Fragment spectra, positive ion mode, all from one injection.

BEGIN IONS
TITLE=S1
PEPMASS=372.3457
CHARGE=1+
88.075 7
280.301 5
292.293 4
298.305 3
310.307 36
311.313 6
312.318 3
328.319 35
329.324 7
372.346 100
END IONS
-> The ion is C22H46NO3+. (p = 0.99). RT 8.4 min.
Annotated peaks: 88.075 = C4H10NO+; 298.305 = C19H40NO+ (C3H6O2 lost); 310.307 = C20H40NO+ (C2H6O2 lost); 328.319 = C20H42NO2+ (C2H4O lost); 372.346 = C22H46NO3+ (precursor)

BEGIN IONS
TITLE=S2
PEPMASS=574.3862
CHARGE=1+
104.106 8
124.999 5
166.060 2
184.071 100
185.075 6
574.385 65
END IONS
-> Lipid: LPC 22:3 (C30H56NO7P, [M+H]+). RT 8.4 min.
Annotated peaks: 104.106 = C5H14NO+; 124.999 = C2H6O4P+; 184.071 = C5H15NO4P+; 574.385 = C30H57NO7P+ (precursor)

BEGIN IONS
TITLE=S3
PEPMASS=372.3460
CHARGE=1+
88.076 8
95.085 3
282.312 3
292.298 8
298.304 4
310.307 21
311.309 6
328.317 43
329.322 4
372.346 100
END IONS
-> The ion is C22H46NO3+. (p = 0.99). RT 8.4 min.
Annotated peaks: 88.076 = C4H10NO+; 95.085 = C7H11+; 282.312 = C19H40N+ (C3H6O3 lost); 292.298 = C20H38N+ (C2H8O3 lost); 310.307 = C20H40NO+ (C2H6O2 lost); 328.317 = C20H42NO2+ (C2H4O lost); 372.346 = C22H46NO3+ (precursor)

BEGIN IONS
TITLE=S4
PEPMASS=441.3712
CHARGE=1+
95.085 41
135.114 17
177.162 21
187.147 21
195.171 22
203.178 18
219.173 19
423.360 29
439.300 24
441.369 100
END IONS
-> The ion is C30H49O2+. (p = 0.97). RT 8.4 min.
Annotated peaks: 95.085 = C7H11+; 135.114 = C10H15+; 177.162 = C13H21+; 187.147 = C14H19+; 195.171 = C13H23O+; 203.178 = C15H23+; 219.173 = C15H23O+; 423.360 = C30H47O+ (H2O lost); 441.369 = C30H49O2+ (precursor)

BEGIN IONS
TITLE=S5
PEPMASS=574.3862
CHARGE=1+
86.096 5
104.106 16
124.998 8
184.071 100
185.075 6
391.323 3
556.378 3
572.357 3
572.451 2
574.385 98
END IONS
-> Fragments are those of a lysophosphatidylcholine. Mass fits LPC 22:3, C30H56NO7P, as [M+H]+. RT 8.4 min.
Annotated peaks: 86.096 = C5H12N+; 104.106 = C5H14NO+; 124.998 = C2H6O4P+; 184.071 = C5H15NO4P+; 574.385 = C30H57NO7P+ (precursor)

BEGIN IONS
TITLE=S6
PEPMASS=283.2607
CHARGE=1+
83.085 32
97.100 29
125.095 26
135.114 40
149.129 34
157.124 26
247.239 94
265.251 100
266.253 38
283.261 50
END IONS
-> The ion is C18H35O2+. (p = 1.00). RT 8.5 min.
Annotated peaks: 83.085 = C6H11+; 97.100 = C7H13+; 125.095 = C8H13O+; 135.114 = C10H15+; 247.239 = C18H31+ (2 H2O lost); 265.251 = C18H33O+ (H2O lost); 283.261 = C18H35O2+ (precursor)

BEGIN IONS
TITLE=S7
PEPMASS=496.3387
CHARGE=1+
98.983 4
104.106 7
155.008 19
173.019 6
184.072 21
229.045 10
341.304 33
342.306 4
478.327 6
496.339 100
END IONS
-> [M+H]+ of LPC 16:0, C24H50NO7P (rule-based lipid annotation). The spectrum gives chain length, not branching or attachment site. RT 8.5 min.
Annotated peaks: 98.983 = H4O4P+; 104.106 = C5H14NO+; 155.008 = C3H8O5P+; 173.019 = C3H10O6P+; 184.072 = C5H15NO4P+; 341.304 = C21H41O3+; 478.327 = C24H49NO6P+ (H2O lost); 496.339 = C24H51NO7P+ (precursor)

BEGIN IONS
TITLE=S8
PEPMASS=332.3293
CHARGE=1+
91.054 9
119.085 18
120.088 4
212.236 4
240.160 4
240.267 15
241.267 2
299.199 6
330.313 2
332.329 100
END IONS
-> The ion is C23H42N+. Likely class: Benzene and substituted derivatives. (p = 1.00). RT 8.6 min.
Annotated peaks: 91.054 = C7H7+; 119.085 = C9H11+; 212.236 = C14H30N+; 240.267 = C16H34N+ (C7H8 lost); 332.329 = C23H42N+ (precursor)

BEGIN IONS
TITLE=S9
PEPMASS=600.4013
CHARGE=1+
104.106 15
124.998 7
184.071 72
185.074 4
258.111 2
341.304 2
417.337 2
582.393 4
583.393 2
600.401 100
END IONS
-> LPC 24:4, C32H58NO7P, [M+H]+; lysophosphatidylcholine by its class-specific fragments. RT 8.7 min.
Annotated peaks: 104.106 = C5H14NO+; 124.998 = C2H6O4P+; 184.071 = C5H15NO4P+; 582.393 = C32H57NO6P+ (H2O lost); 600.401 = C32H59NO7P+ (precursor)

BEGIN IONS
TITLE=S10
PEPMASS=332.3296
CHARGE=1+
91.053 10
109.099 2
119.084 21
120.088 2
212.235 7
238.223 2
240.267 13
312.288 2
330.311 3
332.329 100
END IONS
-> The ion is C23H42N+. Likely class: Benzene and substituted derivatives. (p = 1.00). RT 8.7 min.
Annotated peaks: 91.053 = C7H7+; 109.099 = C8H13+; 119.084 = C9H11+; 212.235 = C14H30N+; 240.267 = C16H34N+ (C7H8 lost); 332.329 = C23H42N+ (precursor)

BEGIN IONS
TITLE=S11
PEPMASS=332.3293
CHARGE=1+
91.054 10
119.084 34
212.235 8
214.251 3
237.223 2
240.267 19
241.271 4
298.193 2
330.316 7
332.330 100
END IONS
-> The ion is C23H42N+. (p = 1.00). RT 8.8 min.
Annotated peaks: 91.054 = C7H7+; 119.084 = C9H11+; 212.235 = C14H30N+; 214.251 = C14H32N+; 240.267 = C16H34N+ (C7H8 lost); 332.330 = C23H42N+ (precursor)

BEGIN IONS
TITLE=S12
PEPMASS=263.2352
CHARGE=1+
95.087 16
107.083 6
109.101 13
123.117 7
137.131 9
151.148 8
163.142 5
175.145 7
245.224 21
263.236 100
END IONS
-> The ion is C18H31O+. May be an in-source fragment. (p = 1.00). RT 9.0 min.
Annotated peaks: 107.083 = C8H11+; 109.101 = C8H13+; 123.117 = C9H15+; 137.131 = C10H17+; 151.148 = C11H19+; 175.145 = C13H19+ (C5H12O lost); 245.224 = C18H29+ (H2O lost); 263.236 = C18H31O+ (precursor)

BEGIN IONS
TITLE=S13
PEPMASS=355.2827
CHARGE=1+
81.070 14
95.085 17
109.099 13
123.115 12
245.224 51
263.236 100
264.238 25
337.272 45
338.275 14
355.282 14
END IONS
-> [M+H]+ of MG 18:2, C21H38O4; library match, given at the level the spectrum supports. The chain is known only by its carbons and double bonds. RT 9.0 min.
Annotated peaks: 81.070 = C6H9+; 95.085 = C7H11+; 109.099 = C8H13+; 123.115 = C9H15+; 245.224 = C18H29+; 263.236 = C18H31O+ (C3H8O3 lost); 337.272 = C21H37O3+ (H2O lost); 355.282 = C21H39O4+ (precursor)

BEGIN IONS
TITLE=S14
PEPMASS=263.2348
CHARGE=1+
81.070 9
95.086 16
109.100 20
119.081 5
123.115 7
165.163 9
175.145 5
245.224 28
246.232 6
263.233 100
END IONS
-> The ion is C18H31O+. May be an in-source fragment. (p = 1.00). RT 9.1 min.
Annotated peaks: 81.070 = C6H9+; 95.086 = C7H11+; 109.100 = C8H13+; 123.115 = C9H15+; 165.163 = C12H21+ (C6H10O lost); 175.145 = C13H19+ (C5H12O lost); 245.224 = C18H29+ (H2O lost); 263.233 = C18H31O+ (precursor)

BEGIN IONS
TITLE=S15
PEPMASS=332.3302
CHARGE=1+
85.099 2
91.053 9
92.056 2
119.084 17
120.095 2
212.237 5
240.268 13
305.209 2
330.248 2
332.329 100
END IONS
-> The ion is C23H42N+. (p = 0.90). RT 9.1 min.
Annotated peaks: 85.099 = C6H13+; 91.053 = C7H7+; 119.084 = C9H11+; 212.237 = C14H30N+; 240.268 = C16H34N+ (C7H8 lost); 332.329 = C23H42N+ (precursor)

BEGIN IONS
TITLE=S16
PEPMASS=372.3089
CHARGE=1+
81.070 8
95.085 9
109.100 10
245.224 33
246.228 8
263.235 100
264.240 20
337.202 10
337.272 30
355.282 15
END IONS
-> The ion is C21H42NO4+. (p = 1.00). RT 9.1 min.
Annotated peaks: 81.070 = C6H9+; 95.085 = C7H11+; 109.100 = C8H13+; 245.224 = C18H29+; 263.235 = C18H31O+; 337.272 = C21H37O3+ (H2O + NH3 lost); 355.282 = C21H39O4+ (NH3 lost)

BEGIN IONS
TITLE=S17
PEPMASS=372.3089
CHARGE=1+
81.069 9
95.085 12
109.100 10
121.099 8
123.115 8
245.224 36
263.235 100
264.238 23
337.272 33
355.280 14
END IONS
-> The ion is C21H42NO4+. (p = 1.00). RT 9.2 min.
Annotated peaks: 81.069 = C6H9+; 95.085 = C7H11+; 109.100 = C8H13+; 121.099 = C9H13+; 123.115 = C9H15+; 245.224 = C18H29+; 263.235 = C18H31O+; 337.272 = C21H37O3+ (H2O + NH3 lost); 355.280 = C21H39O4+ (NH3 lost)

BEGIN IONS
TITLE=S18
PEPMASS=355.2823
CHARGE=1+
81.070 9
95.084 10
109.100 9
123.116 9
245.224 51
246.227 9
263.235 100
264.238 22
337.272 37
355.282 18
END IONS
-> Lipid MG 18:2 (C21H38O4, [M+H]+), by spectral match. Double-bond position and branching are not determined. May be an in-source fragment of S16. RT 9.2 min.
Annotated peaks: 81.070 = C6H9+; 95.084 = C7H11+; 109.100 = C8H13+; 123.116 = C9H15+; 245.224 = C18H29+; 263.235 = C18H31O+ (C3H8O3 lost); 337.272 = C21H37O3+ (H2O lost); 355.282 = C21H39O4+ (precursor)

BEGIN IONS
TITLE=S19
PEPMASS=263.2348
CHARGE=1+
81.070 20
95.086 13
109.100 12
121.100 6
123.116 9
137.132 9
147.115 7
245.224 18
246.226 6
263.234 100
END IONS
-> The ion is C18H31O+. Likely class: Fatty Acyls. May be an in-source fragment. (p = 1.00). RT 9.2 min.
Annotated peaks: 81.070 = C6H9+; 95.086 = C7H11+; 109.100 = C8H13+; 121.100 = C9H13+; 123.116 = C9H15+; 137.132 = C10H17+; 147.115 = C11H15+; 245.224 = C18H29+ (H2O lost); 263.234 = C18H31O+ (precursor)

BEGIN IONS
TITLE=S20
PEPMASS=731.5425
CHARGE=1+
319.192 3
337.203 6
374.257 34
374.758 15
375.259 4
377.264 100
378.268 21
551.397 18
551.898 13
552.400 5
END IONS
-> The ion is C42H76NaO8+. (p = 0.99). RT 9.2 min.

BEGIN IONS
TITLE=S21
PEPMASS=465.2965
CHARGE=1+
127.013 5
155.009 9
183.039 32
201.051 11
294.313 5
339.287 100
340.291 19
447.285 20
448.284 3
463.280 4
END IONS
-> Likely formula C23H45O7P ([M+H]+, ion C23H46O7P+). (p = 0.97). RT 9.2 min.
Chance of each structure for C23H45O7P [M+H]+: 48% CCCCCCCCC=CCCCCCCCC(=O)OCC(O)COP(=O)(O)OCC; 19% CCCCCCCCC=CCCCCCCCC(=O)OCC(O)COP(=O)(OC)OC; 33% other
Annotated peaks: 127.013 = C2H8O4P+; 155.009 = C3H8O5P+; 183.039 = C5H12O5P+; 339.287 = C21H39O3+; 447.285 = C23H44O6P+ (H2O lost)

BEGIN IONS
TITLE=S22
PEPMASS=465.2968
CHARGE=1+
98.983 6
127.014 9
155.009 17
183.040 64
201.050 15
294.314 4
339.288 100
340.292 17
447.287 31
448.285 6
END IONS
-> Likely formula C23H45O7P ([M+H]+, ion C23H46O7P+). (p = 0.96). RT 9.2 min.
Chance of each structure for C23H45O7P [M+H]+: 48% CCCCCCCCC=CCCCCCCCC(=O)OCC(O)COP(=O)(O)OCC; 19% CCCCCCCCC=CCCCCCCCC(=O)OCC(O)COP(=O)(OC)OC; 33% other
Annotated peaks: 98.983 = H4O4P+; 127.014 = C2H8O4P+; 155.009 = C3H8O5P+; 183.040 = C5H12O5P+; 201.050 = C5H14O6P+; 339.288 = C21H39O3+; 447.287 = C23H44O6P+ (H2O lost)

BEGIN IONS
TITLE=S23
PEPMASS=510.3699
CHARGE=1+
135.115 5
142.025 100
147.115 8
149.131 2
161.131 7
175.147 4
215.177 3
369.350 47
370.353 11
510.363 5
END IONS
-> Level 3: C29H52NO4P | [M+H]+ | CC(C)CCCC(C)C1CCC2C3CC=C4CC(OP(=O)(O)OCCN)CCC4(C)C3CCC12C or isomer. RT 9.3 min.
Annotated peaks: 135.115 = C10H15+; 142.025 = C2H9NO4P+; 147.115 = C11H15+; 149.131 = C11H17+; 161.131 = C12H17+; 175.147 = C13H19+; 215.177 = C16H23+; 369.350 = C27H45+; 510.363 = C29H53NO4P+ (precursor)

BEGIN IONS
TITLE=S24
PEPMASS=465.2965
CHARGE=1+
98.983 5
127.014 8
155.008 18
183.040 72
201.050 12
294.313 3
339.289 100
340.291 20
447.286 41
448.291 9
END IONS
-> Likely formula C23H45O7P ([M+H]+, ion C23H46O7P+). (p = 0.96). RT 9.3 min.
Chance of each structure for C23H45O7P [M+H]+: 48% CCCCCCCCC=CCCCCCCCC(=O)OCC(O)COP(=O)(O)OCC; 19% CCCCCCCCC=CCCCCCCCC(=O)OCC(O)COP(=O)(OC)OC; 33% other
Annotated peaks: 98.983 = H4O4P+; 127.014 = C2H8O4P+; 155.008 = C3H8O5P+; 183.040 = C5H12O5P+; 201.050 = C5H14O6P+; 339.289 = C21H39O3+; 447.286 = C23H44O6P+ (H2O lost)

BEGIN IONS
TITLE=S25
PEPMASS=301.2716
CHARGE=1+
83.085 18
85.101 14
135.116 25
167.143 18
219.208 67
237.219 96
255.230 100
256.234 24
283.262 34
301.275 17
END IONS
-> Likely formula C18H36O3 ([M+H]+, ion C18H37O3+). (p = 0.99). RT 9.3 min.
Chance of each structure for C18H36O3 [M+H]+: 6% ethyl 10-hydroxyhexadecanoate, CCCCCCC(O)CCCCCCCCC(=O)OCC; 5% ethyl 11-hydroxyhexadecanoate, CCCCCC(O)CCCCCCCCCC(=O)OCC; 4% ethyl 16-hydroxyhexadecanoate, CCOC(=O)CCCCCCCCCCCCCCCO; 85% other
Annotated peaks: 83.085 = C6H11+; 85.101 = C6H13+; 135.116 = C10H15+; 219.208 = C16H27+ (C2H10O3 lost); 237.219 = C16H29O+ (C2H8O2 lost); 255.230 = C16H31O2+ (C2H6O lost); 283.262 = C18H35O2+ (H2O lost)

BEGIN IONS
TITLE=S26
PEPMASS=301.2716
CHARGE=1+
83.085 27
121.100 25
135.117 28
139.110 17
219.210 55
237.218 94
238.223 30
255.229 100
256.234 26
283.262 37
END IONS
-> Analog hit: 16-hydroxypalmitic acid | O=C(O)CCCCCCCCCCCCCCCO | [M+H]+ | delta +28.0313 | +C2H4. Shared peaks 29, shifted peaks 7. That gives C18H36O3 ([M+H]+). The link is tentative. RT 9.3 min.
Annotated peaks: 83.085 = C6H11+; 121.100 = C9H13+; 135.117 = C10H15+; 139.110 = C9H15O+; 219.210 = C16H27+ (C2H10O3 lost); 237.218 = C16H29O+ (C2H8O2 lost); 255.229 = C16H31O2+ (C2H6O lost); 283.262 = C18H35O2+ (H2O lost)

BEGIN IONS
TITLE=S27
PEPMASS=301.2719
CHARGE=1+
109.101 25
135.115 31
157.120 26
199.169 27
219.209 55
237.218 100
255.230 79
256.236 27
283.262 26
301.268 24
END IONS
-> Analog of 16-hydroxypalmitic acid (O=C(O)CCCCCCCCCCCCCCCO); mass difference +28.0313, +C2H4. 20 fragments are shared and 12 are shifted. So [M+H]+ of C18H36O3. The scaffold is a hypothesis. RT 9.3 min.
Annotated peaks: 109.101 = C8H13+; 135.115 = C10H15+; 157.120 = C9H17O2+; 199.169 = C12H23O2+; 219.209 = C16H27+ (C2H10O3 lost); 237.218 = C16H29O+ (C2H8O2 lost); 255.230 = C16H31O2+ (C2H6O lost); 283.262 = C18H35O2+ (H2O lost); 301.268 = C18H37O3+ (precursor)

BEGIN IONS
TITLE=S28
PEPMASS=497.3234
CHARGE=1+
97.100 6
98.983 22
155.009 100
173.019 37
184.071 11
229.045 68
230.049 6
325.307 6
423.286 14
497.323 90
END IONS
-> [M+H]+ of LPG O-18:1, C24H49O8P. (p = 0.90). RT 9.4 min.
Annotated peaks: 97.100 = C7H13+; 98.983 = H4O4P+; 155.009 = C3H8O5P+; 173.019 = C3H10O6P+; 325.307 = C21H41O2+; 423.286 = C21H44O6P+ (C3H6O2 lost); 497.323 = C24H50O8P+ (precursor)

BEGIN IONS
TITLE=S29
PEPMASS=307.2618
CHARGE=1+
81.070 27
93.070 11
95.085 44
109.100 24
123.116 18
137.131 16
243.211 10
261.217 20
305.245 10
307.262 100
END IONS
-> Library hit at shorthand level: FA 18:3 ethyl ester | C20H34O2 | [M+H]+. The chain is known only by its carbons and double bonds. RT 9.4 min.
Annotated peaks: 81.070 = C6H9+; 93.070 = C7H9+; 95.085 = C7H11+; 109.100 = C8H13+; 123.116 = C9H15+; 137.131 = C10H17+; 243.211 = C18H27+ (C2H8O2 lost); 261.217 = C18H29O+ (C2H6O lost); 307.262 = C20H35O2+ (precursor)

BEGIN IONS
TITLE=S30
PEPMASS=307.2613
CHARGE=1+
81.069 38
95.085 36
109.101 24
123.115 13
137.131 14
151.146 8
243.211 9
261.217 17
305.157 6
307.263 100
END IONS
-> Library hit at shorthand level: FA 18:3 ethyl ester | C20H34O2 | [M+H]+. RT 9.4 min.
Annotated peaks: 81.069 = C6H9+; 95.085 = C7H11+; 109.101 = C8H13+; 123.115 = C9H15+; 137.131 = C10H17+; 151.146 = C11H19+; 243.211 = C18H27+ (C2H8O2 lost); 261.217 = C18H29O+ (C2H6O lost); 307.263 = C20H35O2+ (precursor)

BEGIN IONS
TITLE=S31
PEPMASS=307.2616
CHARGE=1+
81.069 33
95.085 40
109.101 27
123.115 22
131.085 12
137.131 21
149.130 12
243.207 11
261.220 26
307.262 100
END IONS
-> Lipid FA 18:3 ethyl ester (C20H34O2, [M+H]+), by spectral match. The chain is known only by its carbons and double bonds. RT 9.4 min.
Annotated peaks: 81.069 = C6H9+; 95.085 = C7H11+; 109.101 = C8H13+; 123.115 = C9H15+; 131.085 = C10H11+; 137.131 = C10H17+; 149.130 = C11H17+; 243.207 = C18H27+ (C2H8O2 lost); 261.220 = C18H29O+ (C2H6O lost); 307.262 = C20H35O2+ (precursor)

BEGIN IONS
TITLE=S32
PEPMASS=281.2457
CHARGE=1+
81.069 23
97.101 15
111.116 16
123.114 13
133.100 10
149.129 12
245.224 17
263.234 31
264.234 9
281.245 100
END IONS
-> The ion is C18H33O2+. (p = 1.00). RT 9.6 min.
Annotated peaks: 81.069 = C6H9+; 97.101 = C7H13+; 111.116 = C8H15+; 123.114 = C9H15+; 133.100 = C10H13+; 245.224 = C18H29+ (2 H2O lost); 263.234 = C18H31O+ (H2O lost); 281.245 = C18H33O2+ (precursor)

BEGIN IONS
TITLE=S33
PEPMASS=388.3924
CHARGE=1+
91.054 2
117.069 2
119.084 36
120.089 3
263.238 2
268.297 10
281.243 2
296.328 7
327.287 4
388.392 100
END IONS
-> The ion is C27H50N+. (p = 0.97). RT 9.6 min.
Annotated peaks: 91.054 = C7H7+; 117.069 = C9H9+; 119.084 = C9H11+; 268.297 = C18H38N+; 296.328 = C20H42N+ (C7H8 lost); 388.392 = C27H50N+ (precursor)

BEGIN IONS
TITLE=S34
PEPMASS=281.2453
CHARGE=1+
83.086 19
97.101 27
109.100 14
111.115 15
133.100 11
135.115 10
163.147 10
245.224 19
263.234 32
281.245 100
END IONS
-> Likely formula C18H32O2 ([M+H]+, ion C18H33O2+). (p = 0.83). RT 9.6 min.
Annotated peaks: 83.086 = C6H11+; 97.101 = C7H13+; 109.100 = C8H13+; 111.115 = C8H15+; 133.100 = C10H13+; 135.115 = C10H15+; 163.147 = C12H19+; 245.224 = C18H29+ (2 H2O lost); 263.234 = C18H31O+ (H2O lost); 281.245 = C18H33O2+ (precursor)

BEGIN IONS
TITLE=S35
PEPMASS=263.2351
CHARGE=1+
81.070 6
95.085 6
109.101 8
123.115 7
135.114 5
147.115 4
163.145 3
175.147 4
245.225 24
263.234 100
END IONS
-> The ion is C18H31O+. Likely class: Fatty Acyls. (p = 1.00). RT 9.6 min.
Annotated peaks: 81.070 = C6H9+; 95.085 = C7H11+; 109.101 = C8H13+; 123.115 = C9H15+; 135.114 = C10H15+; 147.115 = C11H15+; 163.145 = C12H19+; 175.147 = C13H19+ (C5H12O lost); 245.225 = C18H29+ (H2O lost); 263.234 = C18H31O+ (precursor)

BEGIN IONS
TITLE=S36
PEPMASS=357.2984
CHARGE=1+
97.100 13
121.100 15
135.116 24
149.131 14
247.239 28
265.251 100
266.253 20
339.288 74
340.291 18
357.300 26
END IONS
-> MG 18:1, C21H40O4, [M+H]+ (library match). The chain is known only by its carbons and double bonds. RT 9.7 min.
Annotated peaks: 97.100 = C7H13+; 121.100 = C9H13+; 135.116 = C10H15+; 149.131 = C11H17+; 247.239 = C18H31+; 265.251 = C18H33O+ (C3H8O3 lost); 339.288 = C21H39O3+ (H2O lost); 357.300 = C21H41O4+ (precursor)

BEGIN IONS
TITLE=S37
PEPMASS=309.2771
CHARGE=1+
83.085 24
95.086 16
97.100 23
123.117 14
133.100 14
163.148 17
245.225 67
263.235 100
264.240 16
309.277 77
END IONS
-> C20H36O2, seen as [M+H]+: FA 18:2 ethyl ester. RT 9.7 min.
Annotated peaks: 83.085 = C6H11+; 95.086 = C7H11+; 97.100 = C7H13+; 123.117 = C9H15+; 133.100 = C10H13+; 163.148 = C12H19+; 245.225 = C18H29+ (C2H8O2 lost); 263.235 = C18H31O+ (C2H6O lost); 309.277 = C20H37O2+ (precursor)

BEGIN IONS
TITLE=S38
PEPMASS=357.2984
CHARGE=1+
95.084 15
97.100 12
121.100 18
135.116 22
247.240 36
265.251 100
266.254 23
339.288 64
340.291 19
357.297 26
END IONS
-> C21H40O4, seen as [M+H]+: MG 18:1. The chain is known only by its carbons and double bonds. RT 9.7 min.
Annotated peaks: 95.084 = C7H11+; 97.100 = C7H13+; 121.100 = C9H13+; 135.116 = C10H15+; 247.240 = C18H31+; 265.251 = C18H33O+ (C3H8O3 lost); 339.288 = C21H39O3+ (H2O lost); 357.297 = C21H41O4+ (precursor)

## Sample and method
Species: Mus musculus
Acquired on: maXis
Preparation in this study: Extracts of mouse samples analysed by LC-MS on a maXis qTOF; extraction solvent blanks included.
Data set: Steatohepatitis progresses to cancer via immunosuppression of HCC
Keywords: HCC, NAFLD, NASH
Accession: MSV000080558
